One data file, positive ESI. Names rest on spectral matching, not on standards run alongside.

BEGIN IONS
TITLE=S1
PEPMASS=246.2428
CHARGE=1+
88.077 5
102.092 5
106.086 9
202.218 5
228.231 19 C14H30NO+ (H2O lost)
246.242 100 precursor
END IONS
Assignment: The ion is C14H32NO2+. Class: Fatty Acyls. tR 5.0 min.

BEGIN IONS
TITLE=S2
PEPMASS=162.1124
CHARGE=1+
60.083 5
85.029 39 C4H5O2+ (C3H11NO lost)
86.033 5
102.091 82 C5H12NO+ (C2H4O2 lost)
103.040 71 C4H7O3+ (C3H9N lost)
104.040 6
160.097 7
162.112 100 precursor
END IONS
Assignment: The ion is C7H16NO3+. tR 0.3 min.

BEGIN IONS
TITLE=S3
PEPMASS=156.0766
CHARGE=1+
81.045 8 C4H5N2+ from *Cc1c[nH]cn1
82.053 19
83.061 38 C4H7N2+ from *Cc1c[nH]cn1
93.045 32 C5H5N2+ (CH5NO2 lost)
95.061 8 C5H7N2+ (CH3NO2 lost)
110.071 100 C5H8N3+ histidine immonium
111.074 7
END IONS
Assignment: [M+H]+ of histidine (C6H9N3O2); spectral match. NC(Cc1c[nH]cn1)C(=O)O. (Carboxylic acids and derivatives). tR 0.2 min.

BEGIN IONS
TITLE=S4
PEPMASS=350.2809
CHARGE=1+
95.060 11 C5H7N2+
135.091 4 C8H11N2+
277.263 100 C18H33N2+ (C2H3NO2 lost)
278.267 22
304.276 38 C19H34N3+ (CH2O2 lost)
305.276 11
306.291 23 C19H36N3+ (CO2 lost)
307.294 5
350.281 43 precursor
END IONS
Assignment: C20H36N3O2+; most likely C20H35N3O2 as [M+H]+. No structure assigned. tR 5.5 min.

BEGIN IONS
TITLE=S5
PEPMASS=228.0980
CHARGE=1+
70.068 5
93.045 8 C5H5N2+
95.062 6
96.081 6 C6H10N+
110.071 100 C5H8N3+
111.057 6
111.074 5
114.055 10 C5H8NO2+
114.092 5 C6H12NO+
124.077 7
136.051 8 C6H6N3O+ (C3H8O3 lost)
142.086 73 C7H12NO2+ (C2H2N2O2 lost)
143.089 5
156.078 16
182.094 9
END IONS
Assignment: C9H14N3O4+; most likely C9H13N3O4 as [M+H]+. No structure assigned. Class: Carboxylic acids and derivatives. tR 0.4 min.

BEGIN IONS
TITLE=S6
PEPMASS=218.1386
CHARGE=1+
85.029 100 C4H5O2+
86.031 5
96.048 5
137.045 5
144.101 12 C7H14NO2+ (C3H6O2 lost)
193.001 8
198.115 6
200.126 13
211.014 12
218.138 12 precursor
END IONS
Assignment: The ion is C10H20NO4+. tR 0.4 min.

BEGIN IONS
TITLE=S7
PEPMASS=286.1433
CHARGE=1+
115.054 22 C9H7+
135.043 38 C8H7O2+
143.049 24 C10H7O+
151.098 5
159.044 9 C10H7O2+
171.042 23
172.048 4
173.060 7 C11H9O2+ from *C=CC=Cc1ccc2c(c1)OCO2
201.054 100 C12H9O3+ from *C(=O)C=CC=Cc1ccc2c(c1)OCO2
202.058 16
286.144 19 precursor
END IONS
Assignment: Neutral formula C17H19NO3 ([M+H]+); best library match Piperine, SMILES O=C(C=CC=Cc1ccc2c(c1)OCO2)N1CCCCC1. tR 6.0 min.

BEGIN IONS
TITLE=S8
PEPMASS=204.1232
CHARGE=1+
85.029 100 C4H5O2+
129.079 5
132.076 11
144.102 14 C7H14NO2+ (C2H4O2 lost)
204.124 9 precursor
END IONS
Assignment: The ion is C9H18NO4+. tR 0.3 min.

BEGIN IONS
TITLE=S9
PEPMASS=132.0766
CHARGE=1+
72.055 15
87.057 11
87.081 22
90.055 96 C3H8NO2+ (CH2N2 lost)
114.065 10
115.052 5
132.077 100 precursor
END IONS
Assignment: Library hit: Creatine; C4H9N3O2; [M+H]+; CN(CC(=O)O)C(=N)N. Class: Carboxylic acids and derivatives. tR 0.3 min.

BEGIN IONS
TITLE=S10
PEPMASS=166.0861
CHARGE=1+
91.055 6 C7H7+ benzyl/tropylium
93.070 6 C7H9+ from *Cc1ccccc1
95.049 5 C6H7O+ (C3H5NO lost)
103.054 70 C8H7+ (CH5NO2 lost)
104.058 6
105.045 11
120.081 100 C8H10N+ phenylalanine immonium
121.084 10
END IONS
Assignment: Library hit: Phenylalanine; C9H11NO2; [M+H]+; NC(Cc1ccccc1)C(=O)O. (Organic acids and derivatives / Carboxylic acids and derivatives). tR 0.5 min.

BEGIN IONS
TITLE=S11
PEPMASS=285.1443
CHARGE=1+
138.055 9 C7H8NO2+
140.071 4
149.070 7
151.087 5
179.081 7 C9H11N2O2+
193.100 4
195.076 10
195.113 9 C10H15N2O2+ (C3H6O3 lost)
197.092 100 C9H13N2O3+ (C4H8O2 lost)
198.096 12
211.107 5
224.116 7
225.123 8
226.130 22 C11H18N2O3+•
239.100 10
241.082 76 C10H13N2O5+ (C3H8 lost)
242.083 5
270.120 21 C12H18N2O5+•
285.144 45 precursor
END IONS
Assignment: C13H20N2O5, [M+H]+: Palythene or an isomer (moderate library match). CC=CNC1=C(OC)C(=NCC(=O)O)CC(O)(CO)C1 Alternative with the same formula: CCC=NC1=C(OC)C(=NCC(=O)O)CC(O)(CO)C1. Class: Organic acids and derivatives > Carboxylic acids and derivatives. tR 0.5 min.

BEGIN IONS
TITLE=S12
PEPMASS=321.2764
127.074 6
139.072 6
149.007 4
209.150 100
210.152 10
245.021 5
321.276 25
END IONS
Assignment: Unknown. tR 6.0 min.

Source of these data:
Source given for the study: food metagenome
Mass spectrometer: maXis
Preparation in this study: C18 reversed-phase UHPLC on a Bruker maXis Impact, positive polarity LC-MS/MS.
Material: fish
Setting: food
Method: maXis Impact C18 RP-UHPLC positive mode
Rerun: yes
Project: GFOP CMI workshop test data
Tags: CMI workshop
